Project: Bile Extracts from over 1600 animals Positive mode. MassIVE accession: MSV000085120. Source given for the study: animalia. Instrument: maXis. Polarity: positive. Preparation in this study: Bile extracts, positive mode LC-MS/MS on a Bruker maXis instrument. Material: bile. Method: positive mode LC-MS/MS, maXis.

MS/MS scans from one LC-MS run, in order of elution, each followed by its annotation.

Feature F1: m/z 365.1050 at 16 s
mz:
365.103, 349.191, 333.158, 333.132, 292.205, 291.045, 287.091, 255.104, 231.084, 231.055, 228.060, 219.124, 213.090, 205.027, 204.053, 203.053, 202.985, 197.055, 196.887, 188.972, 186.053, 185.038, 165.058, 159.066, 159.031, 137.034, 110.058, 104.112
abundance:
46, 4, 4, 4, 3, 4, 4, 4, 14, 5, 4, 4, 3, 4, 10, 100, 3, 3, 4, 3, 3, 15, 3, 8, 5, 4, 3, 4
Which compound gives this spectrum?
Composition C12H22NaO11+; not identified further. Class: Organooxygen compounds.
Fragment ions: 159.066 C7H11O4+; 203.053 C6H12NaO6+; 365.103 precursor

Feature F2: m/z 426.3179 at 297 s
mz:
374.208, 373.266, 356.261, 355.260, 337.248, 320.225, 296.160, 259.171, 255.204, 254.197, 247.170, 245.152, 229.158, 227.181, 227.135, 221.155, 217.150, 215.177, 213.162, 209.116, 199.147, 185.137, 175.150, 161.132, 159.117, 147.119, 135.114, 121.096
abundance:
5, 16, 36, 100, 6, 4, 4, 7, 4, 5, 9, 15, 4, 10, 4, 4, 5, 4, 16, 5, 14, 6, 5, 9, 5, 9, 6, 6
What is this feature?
Composition C24H44NO5+; not identified further. Class: Steroids and steroid derivatives.
Fragment ions: 159.117 C12H15+; 161.132 C12H17+; 199.147 C15H19+; 209.116 C12H17O3+; 213.162 C16H21+; 215.177 C16H23+; 221.155 C14H21O2+; 227.181 C17H23+; 229.158 C16H21O+; 355.260 C24H35O2+ loss of H9NO3

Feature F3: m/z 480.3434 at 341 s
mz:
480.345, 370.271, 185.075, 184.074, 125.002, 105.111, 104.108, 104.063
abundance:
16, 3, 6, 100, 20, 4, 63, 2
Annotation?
Composition C24H51NO6P+; not identified further. Class: Glycerophospholipids.
Fragment ions: 104.108 C5H14NO+; 480.345 precursor

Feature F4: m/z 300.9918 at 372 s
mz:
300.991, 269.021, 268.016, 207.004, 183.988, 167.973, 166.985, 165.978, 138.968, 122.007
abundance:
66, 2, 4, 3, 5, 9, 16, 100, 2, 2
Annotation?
C14H9N2S3+; most likely C14H8N2S3 as [M+H]+. No structure assigned.
Candidates for C14H8N2S3 [M+H]+, with the chance of each: 2-(1,3-benzothiazol-2-ylsulfanyl)-1,3-benzothiazole, c1ccc2sc(Sc3nc4ccccc4s3)nc2c1 (0.32); 1-isothiocyanato-4-(4-isothiocyanatophenyl)sulfanylbenzene, S=C=Nc1ccc(Sc2ccc(N=C=S)cc2)cc1 (0.06); not listed (0.62)
Fragment ions: 165.978 C7H4NS2+; 300.991 precursor

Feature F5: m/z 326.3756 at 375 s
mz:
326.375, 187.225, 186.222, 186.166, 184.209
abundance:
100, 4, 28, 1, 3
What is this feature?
[M]+ of C22H48N: Didecyl-dimethylammonium, CCCCCCCCCC[N+](C)(C)CCCCCCCCCC, or an isomer much like it. Class: Organonitrogen compounds.
Candidates for C22H48N [M]+, with the chance of each: Didecyl-dimethylammonium, CCCCCCCCCC[N+](C)(C)CCCCCCCCCC (0.96); not listed (0.04)
Fragment ions: 186.222 C12H28N+; 326.375 precursor

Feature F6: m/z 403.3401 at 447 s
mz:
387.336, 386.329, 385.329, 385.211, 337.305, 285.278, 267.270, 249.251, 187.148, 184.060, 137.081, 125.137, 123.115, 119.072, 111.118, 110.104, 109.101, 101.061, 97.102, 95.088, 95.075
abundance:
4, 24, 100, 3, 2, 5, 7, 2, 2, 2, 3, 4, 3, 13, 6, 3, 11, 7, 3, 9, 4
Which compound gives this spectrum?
C23H47O5+; most likely C23H46O5 as [M+H]+. No structure assigned.
Candidates for C23H46O5 [M+H]+, with the chance of each: [3-hydroxy-2,2-bis(hydroxymethyl)propyl] octadecanoate, CCCCCCCCCCCCCCCCCC(=O)OCC(CO)(CO)CO (0.17); CC(C)CCCCCCCCCCCCCCC(=O)OCC(CO)(CO)CO (0.16); CC(CCC(C(=O)OCC(CO)(CO)CO)C(C)CC(C)(C)C)CC(C)(C)C (0.03); not listed (0.64)
Fragment ions: 109.101 C8H13+; 111.118 C8H15+; 267.270 C18H35O+; 285.278 C18H37O2+; 385.329 C23H45O4+ loss of H2O

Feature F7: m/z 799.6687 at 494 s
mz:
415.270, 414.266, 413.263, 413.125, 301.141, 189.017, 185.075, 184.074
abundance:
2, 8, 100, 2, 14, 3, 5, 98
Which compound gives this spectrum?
SM 41:2;O2, C46H91N2O6P, [M+H]+; sphingomyelin by its class-specific fragments.

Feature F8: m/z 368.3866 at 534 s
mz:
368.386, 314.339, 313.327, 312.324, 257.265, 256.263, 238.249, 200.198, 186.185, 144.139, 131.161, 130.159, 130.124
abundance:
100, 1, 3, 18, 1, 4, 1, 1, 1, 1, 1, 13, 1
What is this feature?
C24H50NO+; most likely C24H49NO as [M+H]+. No structure assigned. Class: Fatty Acyls.
Candidates for C24H49NO [M+H]+, with the chance of each: N,N-dibutylhexadecanamide, CCCCCCCCCCCCCCCC(=O)N(CCCC)CCCC (0.29); CCCCCCCCCCCCCCCC(=O)N(CC(C)C)CC(C)C (in silico) (0.10); not listed (0.61)
Fragment ions: 130.159 C8H20N+; 256.263 C16H34NO+; 312.324 C20H42NO+ loss of C4H8; 368.386 precursor
